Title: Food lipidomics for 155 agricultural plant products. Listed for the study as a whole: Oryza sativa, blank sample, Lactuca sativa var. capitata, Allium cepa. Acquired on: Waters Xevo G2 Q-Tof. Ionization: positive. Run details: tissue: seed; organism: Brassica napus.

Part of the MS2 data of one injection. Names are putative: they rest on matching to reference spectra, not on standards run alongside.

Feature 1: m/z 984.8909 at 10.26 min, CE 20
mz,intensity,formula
263.2352,7,
629.5471,100,C41H73O4+
630.5494,48,
631.5547,12,
657.5780,91,C43H77O4+
658.5803,44,
659.5853,16,
685.6104,6,C45H81O4+
687.6246,62,C45H83O4+
688.6284,31,
689.6304,8,
967.8658,10,C63H115O6+ loss of NH3
968.8676,8,C62H114NO6+ loss of CH4
984.8910,51,C63H118NO6+ (precursor)
Annotation: The ion is C63H118NO6+. Likely class: Glycerolipids. Estimated probability 0.99.

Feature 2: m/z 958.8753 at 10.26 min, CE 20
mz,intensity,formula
263.2361,8,C18H31O+
603.5331,100,C39H71O4+
604.5374,44,
605.5415,10,
629.5469,14,C41H73O4+
631.5630,20,C41H75O4+
632.5641,9,
657.5793,61,C43H77O4+
658.5831,32,
659.5936,69,C43H79O4+
660.5986,33,
661.6099,67,C43H81O4+
662.6116,32,
958.8758,57,C61H116NO6+ (precursor)
Annotation: The ion is C61H116NO6+. Likely class: Glycerolipids. Estimated probability 1.00.

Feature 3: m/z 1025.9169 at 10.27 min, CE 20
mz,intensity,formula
111.9344,16,
217.1949,17,C16H25+
415.3316,12,C26H43N2O2+
629.5316,18,
629.5656,19,
653.5556,63,
657.5670,27,C42H75NO4+•
658.0877,12,
715.6542,16,C42H87N2O6+
998.8845,29,
1007.8444,14,
1025.9265,100,C65H121N2O6+ (precursor)
Annotation: The ion is C65H121N2O6+. This ion alone may not settle the call. Estimated probability 0.95.

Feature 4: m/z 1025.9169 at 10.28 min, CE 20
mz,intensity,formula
133.0987,11,
303.3035,8,C22H39+
318.2662,19,C20H34N2O+•
354.2698,9,
623.5706,7,C38H75N2O4+
654.5727,7,C42H74N2O3+•
657.5821,8,C43H77O4+
669.5801,11,
727.6230,7,C47H83O5+
744.4992,8,
967.8897,27,C63H117NO5+•
991.8260,7,
1007.8579,14,
1025.9235,100,C65H121N2O6+ (precursor)
Annotation: The ion is C65H121N2O6+. This ion alone may not settle the call. Estimated probability 0.93.

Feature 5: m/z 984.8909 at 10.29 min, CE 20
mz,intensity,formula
263.2362,7,C18H31O+
321.3131,5,
629.5472,100,C41H73O4+
630.5496,44,
631.5533,12,
657.5780,93,C43H77O4+
658.5821,46,
659.5870,14,
687.6249,63,C45H83O4+
688.6276,34,C44H82NO4+
689.6330,8,
967.8636,11,C63H115O6+ loss of NH3
968.8689,8,C62H114NO6+ loss of CH4
984.8902,52,C63H118NO6+ (precursor)
Annotation: The ion is C63H118NO6+. Likely class: Glycerolipids. Estimated probability 0.99.

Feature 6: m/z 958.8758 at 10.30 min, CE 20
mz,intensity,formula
263.2361,12,C18H31O+
601.5178,27,C39H69O4+
602.5215,11,
603.5306,97,
604.5353,41,
629.5457,21,
631.5602,25,
657.5775,84,
658.5799,39,
659.5925,52,
660.6008,20,
661.6089,100,
662.6113,53,C42H80NO4+
958.8715,79,C61H116NO6+ (precursor)
Annotation: Precursor ion composition C61H116NO6+; no structure assigned.

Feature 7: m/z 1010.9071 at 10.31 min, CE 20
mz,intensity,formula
261.2207,6,C18H29O+
321.3155,7,C22H41O+
655.5621,100,C43H75O4+
656.5638,55,C42H74NO4+
657.5767,54,
658.5829,23,
659.5770,8,
713.6407,34,C47H85O4+
714.6425,18,C46H84NO4+
715.6549,24,
716.6698,6,
993.8762,21,
994.8826,13,C64H116NO6+ loss of CH4
1010.9037,52,C65H120NO6+ (precursor)
Annotation: Formula only (level 4): ion C65H120NO6+; adduct uncertain.

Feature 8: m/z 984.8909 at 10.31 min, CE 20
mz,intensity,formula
263.2358,8,C18H31O+
321.3151,6,C22H41O+
629.5466,100,C41H73O4+
630.5489,47,
631.5539,12,
657.5779,95,C43H77O4+
658.5807,46,
659.5854,13,
687.6245,63,C45H83O4+
688.6276,34,C44H82NO4+
689.6323,8,
967.8627,11,
968.8648,9,C62H114NO6+ loss of CH4
984.8875,58,C63H118NO6+ (precursor)
Annotation: Precursor ion composition C63H118NO6+; no structure assigned.

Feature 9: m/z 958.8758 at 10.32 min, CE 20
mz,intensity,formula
601.5140,35,
602.5139,17,C38H68NO4+
603.5292,79,
604.5375,35,
629.5452,25,
630.5464,12,
631.5610,24,
657.5786,73,C43H77O4+
658.5790,37,C42H76NO4+
659.5914,57,
660.5995,23,
661.6097,100,C43H81O4+
662.6104,54,C42H80NO4+
958.8726,76,C61H116NO6+ (precursor)
Annotation: Level 4: C61H116NO6+.

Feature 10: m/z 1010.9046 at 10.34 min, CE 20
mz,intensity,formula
261.2213,11,C18H29O+
321.3151,6,C22H41O+
655.5627,100,C43H75O4+
656.5653,47,
657.5729,26,C42H75NO4+•
658.5809,9,C42H76NO4+
713.6389,11,
714.6443,5,
715.6548,32,
716.6597,16,
717.6655,4,
993.8763,13,
994.8797,10,C64H116NO6+ loss of CH4
1010.9047,44,C65H120NO6+ (precursor)
Annotation: The ion is C65H120NO6+. Likely class: Glycerolipids. Estimated probability 0.99.

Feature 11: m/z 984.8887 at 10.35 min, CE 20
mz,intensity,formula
263.2351,7,
629.5471,100,C41H73O4+
630.5518,49,
631.5546,13,
655.5586,11,
657.5782,87,C43H77O4+
658.5808,46,C42H76NO4+
659.5883,12,C42H77NO4+•
687.6252,62,C45H83O4+
688.6259,34,C44H82NO4+
689.6361,15,
967.8661,11,C63H115O6+ loss of NH3
968.8661,9,C62H114NO6+ loss of CH4
984.8901,63,C63H118NO6+ (precursor)
Annotation: The ion is C63H118NO6+. Likely class: Glycerolipids. Estimated probability 0.99.

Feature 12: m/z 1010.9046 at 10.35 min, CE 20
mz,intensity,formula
261.2210,12,C18H29O+
321.3137,5,C22H41O+
395.3507,4,
655.5628,100,C43H75O4+
656.5654,47,
657.5720,18,C42H75NO4+•
658.5808,4,C42H76NO4+
713.6418,5,C47H85O4+
715.6556,33,C47H87O4+
716.6595,18,C46H86NO4+
717.6619,4,
993.8799,10,C65H117O6+ loss of NH3
994.8822,8,C64H116NO6+ loss of CH4
1010.9050,39,C65H120NO6+ (precursor)
Annotation: The ion is C65H120NO6+. Likely class: Glycerolipids. Estimated probability 0.99.

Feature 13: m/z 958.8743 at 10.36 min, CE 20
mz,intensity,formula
601.5219,72,C39H69O4+
602.5231,36,
603.5186,56,C38H69NO4+•
603.5405,24,
629.5422,30,
631.5493,37,
657.5726,45,C42H75NO4+•
659.5797,28,
659.6045,47,
660.6116,24,C39H82NO6+
661.6129,100,C43H81O4+
662.6199,22,
663.6234,19,
958.8798,93,C61H116NO6+ (precursor)
Annotation: The ion is C61H116NO6+. Likely class: Glycerolipids. Estimated probability 0.96.

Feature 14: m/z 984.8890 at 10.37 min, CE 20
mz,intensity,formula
261.2213,15,C18H29O+
629.5463,100,
630.5511,49,
631.5490,11,
655.5604,52,
656.5646,22,
657.5776,62,
658.5804,27,
687.6070,11,
687.6291,28,C45H83O4+
688.6287,17,
689.6409,43,C45H85O4+
690.6428,21,
984.8862,69,C63H118NO6+ (precursor)
Annotation: Formula only (level 4): ion C63H118NO6+; adduct uncertain.

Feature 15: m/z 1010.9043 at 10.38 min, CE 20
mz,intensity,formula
261.2202,12,C18H29O+
317.2467,4,
321.3143,6,C22H41O+
395.3493,4,
655.5621,100,C43H75O4+
656.5651,48,
657.5695,13,
715.6553,35,
716.6588,18,C46H86NO4+
717.6629,4,
993.8759,9,
994.8795,8,C64H116NO6+ loss of CH4
995.8843,3,
1010.9050,39,C65H120NO6+ (precursor)
Annotation: The ion is C65H120NO6+. Likely class: Glycerolipids. Estimated probability 0.99.

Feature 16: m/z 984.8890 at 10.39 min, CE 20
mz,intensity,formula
261.2194,23,
629.5501,100,C41H73O4+
630.5538,44,
631.5570,11,
655.5637,67,C43H75O4+
656.5662,29,
657.5748,42,
658.5864,17,C43H78O4+•
687.6289,21,C45H83O4+
689.6429,61,C45H85O4+
690.6483,26,
967.8651,16,C63H115O6+ loss of NH3
968.8680,16,C62H114NO6+ loss of CH4
984.8889,75,C63H118NO6+ (precursor)
Annotation: Level 3: TG 60:4 | C63H114O6 | [M+NH4]+.

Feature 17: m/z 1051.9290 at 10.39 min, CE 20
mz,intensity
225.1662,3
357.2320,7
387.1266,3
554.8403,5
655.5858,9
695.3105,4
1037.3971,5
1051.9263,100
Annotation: No confident match or formula.

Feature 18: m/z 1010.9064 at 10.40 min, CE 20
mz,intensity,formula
243.2105,2,
261.2205,12,C18H29O+
317.2461,4,
321.3143,6,C22H41O+
395.3499,4,
655.5624,100,C43H75O4+
656.5653,48,
657.5698,12,
715.6554,35,
716.6592,19,C46H86NO4+
717.6633,4,
993.8781,9,
994.8815,7,C64H116NO6+ loss of CH4
1010.9041,36,C65H120NO6+ (precursor)
Annotation: The ion is C65H120NO6+. Likely class: Glycerolipids. Estimated probability 0.99.

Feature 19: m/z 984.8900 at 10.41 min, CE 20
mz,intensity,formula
261.2196,22,
627.5352,17,C41H71O4+
629.5467,100,C41H73O4+
630.5494,40,
631.5500,11,
655.5626,84,C43H75O4+
656.5656,40,
657.5748,35,
659.5896,11,
687.6257,12,C45H83O4+
689.6400,79,
690.6419,37,
967.8569,10,
984.8839,82,C63H118NO6+ (precursor)
Annotation: Level 4: C63H118NO6+.

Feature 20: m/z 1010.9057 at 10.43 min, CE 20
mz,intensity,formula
261.2207,12,C18H29O+
317.2462,4,
321.3135,6,C22H41O+
395.3484,4,
655.5620,100,C43H75O4+
656.5648,47,
657.5695,12,
715.6548,35,
716.6594,19,C46H86NO4+
717.6631,5,
993.8790,9,C65H117O6+ loss of NH3
994.8837,7,C64H116NO6+ loss of CH4
995.8864,3,
1010.9058,37,C65H120NO6+ (precursor)
Annotation: The ion is C65H120NO6+. Likely class: Glycerolipids. Estimated probability 0.99.

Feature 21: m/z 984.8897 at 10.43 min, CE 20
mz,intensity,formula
261.2216,28,C18H29O+
627.5278,25,
629.5478,100,C41H73O4+
630.5523,40,
655.5626,81,C43H75O4+
656.5662,35,
657.5651,19,
657.5903,16,
659.5931,18,
689.6406,79,C45H85O4+
690.6436,46,C44H84NO4+
967.8748,17,C63H115O6+ loss of NH3
968.8669,16,C62H114NO6+ loss of CH4
984.8885,83,C63H118NO6+ (precursor)
Annotation: The ion is C63H118NO6+. Likely class: Glycerolipids. Estimated probability 0.99.

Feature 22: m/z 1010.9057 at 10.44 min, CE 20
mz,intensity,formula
261.2212,12,C18H29O+
317.2459,4,
321.3141,6,C22H41O+
395.3499,4,
655.5627,100,C43H75O4+
656.5654,48,
657.5691,12,
715.6561,35,C47H87O4+
716.6601,18,
717.6637,5,
993.8784,10,C65H117O6+ loss of NH3
994.8821,8,C64H116NO6+ loss of CH4
995.8870,3,
1010.9056,40,C65H120NO6+ (precursor)
Annotation: The ion is C65H120NO6+. Likely class: Glycerolipids. Estimated probability 0.99.

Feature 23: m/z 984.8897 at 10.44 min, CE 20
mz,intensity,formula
261.2204,28,C18H29O+
627.5371,31,C41H71O4+
629.5447,100,
630.5479,35,
631.5648,14,C41H75O4+
655.5670,70,C43H75O4+
656.5682,33,
657.5780,32,C43H77O4+
658.5801,16,
659.5858,28,C42H77NO4+•
689.6423,82,C45H85O4+
690.6389,35,C44H84NO4+
967.8585,16,
984.8873,96,C63H118NO6+ (precursor)
Annotation: The ion is best explained as C63H118NO6+.

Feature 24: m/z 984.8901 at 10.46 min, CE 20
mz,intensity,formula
261.2200,33,C18H29O+
599.5048,18,C39H67O4+
627.5361,35,C41H71O4+
629.5491,95,C41H73O4+
630.5474,36,C40H72NO4+
655.5615,74,
656.5659,30,
657.5749,40,
658.5826,19,
659.5900,27,
685.6146,22,C45H81O4+
689.6411,92,C45H85O4+
690.6422,52,C44H84NO4+
984.8934,100,C63H118NO6+ (precursor)
Annotation: The ion is C63H118NO6+. Likely class: Glycerolipids. Estimated probability 0.99.

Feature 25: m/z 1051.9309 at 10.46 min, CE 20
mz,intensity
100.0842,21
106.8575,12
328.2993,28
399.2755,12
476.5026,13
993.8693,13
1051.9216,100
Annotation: Unknown.

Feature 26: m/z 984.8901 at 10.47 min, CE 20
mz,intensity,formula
261.2216,36,C18H29O+
627.5327,45,C41H71O4+
628.5395,16,C41H72O4+•
629.5457,93,
630.5504,44,
631.5605,20,
655.5677,71,C43H75O4+
656.5583,18,C42H74NO4+
657.5782,56,C43H77O4+
659.5935,29,C43H79O4+
685.6061,30,
689.6432,100,C45H85O4+
690.6443,46,
967.8640,19,C63H115O6+ loss of NH3
Annotation: triacylglycerol; TG 60:4; C63H114O6; [M+NH4]+.

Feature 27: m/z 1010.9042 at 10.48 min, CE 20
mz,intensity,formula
261.2209,13,C18H29O+
262.2266,3,
317.2462,4,C21H33O2+
321.3140,6,C22H41O+
395.3502,4,
655.5632,100,C43H75O4+
656.5660,47,
657.5706,12,
715.6556,36,C47H87O4+
716.6603,20,
717.6639,5,
993.8795,10,C65H117O6+ loss of NH3
994.8829,7,C64H116NO6+ loss of CH4
1010.9052,37,C65H120NO6+ (precursor)
Annotation: [M+NH4]+ of TG 62:5, C65H116O6 (rule-based lipid annotation).

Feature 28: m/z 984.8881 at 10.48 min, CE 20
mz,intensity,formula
261.2172,40,
599.5055,30,C39H67O4+
627.5291,49,
629.5435,100,
630.5548,31,C41H74O4+•
655.5589,59,
656.5634,24,
657.5793,62,C43H77O4+
659.5900,39,
685.6112,34,C45H81O4+
689.6420,93,C45H85O4+
690.6442,47,
967.8606,25,
984.8877,89,C63H118NO6+ (precursor)
Annotation: The ion is best explained as C63H118NO6+.

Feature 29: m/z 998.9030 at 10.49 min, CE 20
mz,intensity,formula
307.2976,10,
629.5440,13,
643.5630,100,C42H75O4+
644.5654,43,
645.5714,12,
657.5733,74,
658.5825,32,
659.5793,9,
671.5966,17,C44H79O4+
699.6453,7,
701.6388,64,
702.6392,19,
702.6698,10,
998.9029,75,C64H120NO6+ (precursor)
Annotation: Level 3: C64H116O6 | [M+NH4]+ | TG 61:4 or isomer. Compound class: triacylglycerol.

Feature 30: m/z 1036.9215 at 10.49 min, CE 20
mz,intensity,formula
372.3033,26,C25H40O2+•
653.5538,100,C43H73O4+
655.5632,31,C43H75O4+
656.5881,23,
681.5780,51,C45H77O4+
681.6073,24,C45H79NO3+•
682.5801,30,C44H76NO4+
683.5969,71,C45H79O4+
683.6198,28,C42H83O6+
741.6744,63,C49H89O4+
742.6663,26,C48H88NO4+
1019.9128,43,
1020.8931,30,C66H118NO6+ loss of CH4
1036.9277,91,C67H122NO6+ (precursor)
Annotation: The ion is C67H122NO6+. Likely class: Glycerolipids. Estimated probability 0.97.

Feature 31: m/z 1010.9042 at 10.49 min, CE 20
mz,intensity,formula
243.2112,3,
261.2209,13,C18H29O+
317.2470,4,
321.3134,6,C22H41O+
395.3498,4,
655.5626,100,C43H75O4+
656.5646,49,
657.5695,12,
715.6558,37,C47H87O4+
716.6586,19,C46H86NO4+
717.6611,5,
993.8796,10,C65H117O6+ loss of NH3
994.8799,9,C64H116NO6+ loss of CH4
1010.9037,43,C65H120NO6+ (precursor)
Annotation: The ion is C65H120NO6+. Likely class: Glycerolipids. Estimated probability 0.99.

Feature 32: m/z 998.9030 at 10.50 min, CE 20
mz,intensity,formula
263.2313,10,
629.5448,16,
643.5630,100,C42H75O4+
644.5637,49,
645.5701,12,
657.5796,87,C43H77O4+
658.5818,48,
701.6451,63,C46H85O4+
702.6263,19,
702.6520,23,C46H86O4+•
703.6401,9,
981.8824,9,C64H117O6+ loss of NH3
982.8586,11,
998.9048,61,C64H120NO6+ (precursor)
Annotation: The ion is C64H120NO6+. Likely class: Glycerolipids. Estimated probability 0.99.

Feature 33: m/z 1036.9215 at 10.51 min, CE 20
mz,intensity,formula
653.5415,100,C42H71NO4+•
654.5409,39,
655.5654,47,C43H75O4+
656.5616,22,C42H74NO4+
681.5839,46,C45H77O4+
682.5888,25,C45H78O4+•
683.5953,93,C45H79O4+
684.5950,37,C44H78NO4+
685.6076,41,
741.6713,57,C49H89O4+
742.6767,47,
1019.9102,32,
1020.9030,48,C67H120O6+•
1032.1152,38,
Annotation: The ion is C67H122NO6+. Likely class: Glycerolipids. Estimated probability 0.95.
